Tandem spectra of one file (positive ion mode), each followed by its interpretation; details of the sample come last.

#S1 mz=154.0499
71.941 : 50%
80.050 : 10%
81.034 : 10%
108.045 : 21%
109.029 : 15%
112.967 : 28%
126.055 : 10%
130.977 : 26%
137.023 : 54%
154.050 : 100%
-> The ion is C7H8NO3+. Estimated probability 1.00. Elutes at 10.4 min.
Annotated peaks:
  154.050 = C7H8NO3+ precursor
  137.023 = C7H5O3+ (NH3 lost)
  126.055 = C6H8NO2+ (CO lost)
  109.029 = C6H5O2+ (CH3NO lost)
  108.045 = C6H6NO+ (CH2O2 lost)
  81.034 = C5H5O+ (C2H3NO2 lost)
  80.050 = C5H6N+ (C2H2O3 lost)

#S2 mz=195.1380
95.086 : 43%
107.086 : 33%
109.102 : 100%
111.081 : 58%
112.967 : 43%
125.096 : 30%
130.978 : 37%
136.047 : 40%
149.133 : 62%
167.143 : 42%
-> The ion is C12H19O2+. Estimated probability 1.00. Elutes at 10.6 min.
Annotated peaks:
  167.143 = C11H19O+ (CO lost)
  149.133 = C11H17+ (CH2O2 lost)
  125.096 = C8H13O+ (C4H6O lost)
  111.081 = C7H11O+ (C5H8O lost)
  109.102 = C8H13+ (C4H6O2 lost)
  107.086 = C8H11+ (C4H8O2 lost)
  95.086 = C7H11+

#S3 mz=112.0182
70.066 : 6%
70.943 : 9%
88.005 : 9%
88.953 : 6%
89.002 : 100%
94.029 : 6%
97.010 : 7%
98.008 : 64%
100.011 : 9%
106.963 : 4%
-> Unknown. Elutes at 11.0 min.

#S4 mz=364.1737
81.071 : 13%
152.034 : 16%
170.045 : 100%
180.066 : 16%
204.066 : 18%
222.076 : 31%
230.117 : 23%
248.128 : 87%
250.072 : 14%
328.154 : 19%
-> Likely formula C19H25NO6 ([M+H]+, ion C19H26NO6+). Estimated probability 0.96. Elutes at 11.2 min.
Annotated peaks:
  250.072 = C12H12NO5+
  248.128 = C14H18NO3+
  230.117 = C14H16NO2+
  222.076 = C11H12NO4+
  204.066 = C11H10NO3+
  180.066 = C9H10NO3+
  170.045 = C7H8NO4+
  152.034 = C7H6NO3+
  81.071 = C6H9+

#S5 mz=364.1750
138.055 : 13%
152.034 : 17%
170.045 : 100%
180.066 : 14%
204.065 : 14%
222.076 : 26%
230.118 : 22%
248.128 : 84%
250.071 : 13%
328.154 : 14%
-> Likely formula C19H25NO6 ([M+H]+, ion C19H26NO6+). Estimated probability 0.96. Elutes at 11.6 min.
Annotated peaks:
  248.128 = C14H18NO3+
  230.118 = C14H16NO2+
  222.076 = C11H12NO4+
  204.065 = C11H10NO3+
  180.066 = C9H10NO3+
  170.045 = C7H8NO4+
  152.034 = C7H6NO3+
  138.055 = C7H8NO2+

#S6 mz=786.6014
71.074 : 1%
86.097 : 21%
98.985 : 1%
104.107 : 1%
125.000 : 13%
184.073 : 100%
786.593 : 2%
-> Fragments are those of a phosphatidylcholine. Mass fits PC 36:2, C44H84NO8P, as [M+H]+. Elutes at 11.7 min.
Annotated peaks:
  184.073 = C5H15NO4P+
  125.000 = C2H6O4P+
  86.097 = C5H12N+

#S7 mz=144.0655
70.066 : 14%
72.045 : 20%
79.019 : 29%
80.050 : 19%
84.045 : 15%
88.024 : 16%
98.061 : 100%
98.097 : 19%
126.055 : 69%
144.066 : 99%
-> The ion is C6H10NO3+. Estimated probability 0.98. Elutes at 11.9 min.
Annotated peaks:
  144.066 = C6H10NO3+ precursor
  126.055 = C6H8NO2+ (H2O lost)
  98.061 = C5H8NO+ (CH2O2 lost)
  84.045 = C4H6NO+ (C2H4O2 lost)
  80.050 = C5H6N+ (CH2O2 + H2O lost)
  79.019 = C5H3O+ (CH7NO2 lost)
  72.045 = C3H6NO+ (C3H4O2 lost)
  70.066 = C4H8N+ (C2H2O3 lost)

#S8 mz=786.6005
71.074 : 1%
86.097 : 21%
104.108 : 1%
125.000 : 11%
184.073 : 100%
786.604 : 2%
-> [M+H]+ of PC 36:2, C44H84NO8P (rule-based lipid annotation). Elutes at 12.7 min.
Annotated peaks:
  786.604 = C44H85NO8P+ precursor
  184.073 = C5H15NO4P+
  125.000 = C2H6O4P+
  86.097 = C5H12N+

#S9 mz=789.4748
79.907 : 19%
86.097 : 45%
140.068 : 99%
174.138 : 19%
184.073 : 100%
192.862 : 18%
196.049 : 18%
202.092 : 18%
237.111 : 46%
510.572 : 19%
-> No annotation. Elutes at 12.9 min.

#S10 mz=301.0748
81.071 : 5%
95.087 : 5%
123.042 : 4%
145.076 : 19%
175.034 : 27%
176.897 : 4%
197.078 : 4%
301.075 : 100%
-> Unassigned. Elutes at 13.2 min.

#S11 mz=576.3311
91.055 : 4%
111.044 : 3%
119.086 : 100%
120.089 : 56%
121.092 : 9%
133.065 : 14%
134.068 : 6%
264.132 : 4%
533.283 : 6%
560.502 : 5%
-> No confident match or formula. Elutes at 13.6 min.

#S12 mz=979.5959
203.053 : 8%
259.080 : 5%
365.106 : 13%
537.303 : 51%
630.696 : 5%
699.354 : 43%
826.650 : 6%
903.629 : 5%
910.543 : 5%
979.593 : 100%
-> Not annotated. Elutes at 14.1 min.

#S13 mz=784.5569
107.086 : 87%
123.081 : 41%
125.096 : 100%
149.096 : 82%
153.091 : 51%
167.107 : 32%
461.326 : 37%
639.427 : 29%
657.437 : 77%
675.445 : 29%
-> Likely formula C43H74O11 ([M+NH4]+, ion C43H78NO11+). Estimated probability 0.91. Elutes at 15.2 min.
Annotated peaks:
  461.326 = C28H45O5+
  167.107 = C10H15O2+
  153.091 = C9H13O2+
  149.096 = C10H13O+
  125.096 = C8H13O+
  123.081 = C8H11O+
  107.086 = C8H11+

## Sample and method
MS platform: Q Exactive
Study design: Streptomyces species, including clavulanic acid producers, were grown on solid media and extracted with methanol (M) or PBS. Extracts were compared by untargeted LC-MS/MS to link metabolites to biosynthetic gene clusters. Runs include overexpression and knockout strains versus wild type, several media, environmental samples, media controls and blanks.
Run type: medium control
Extract: methanol
Dataset: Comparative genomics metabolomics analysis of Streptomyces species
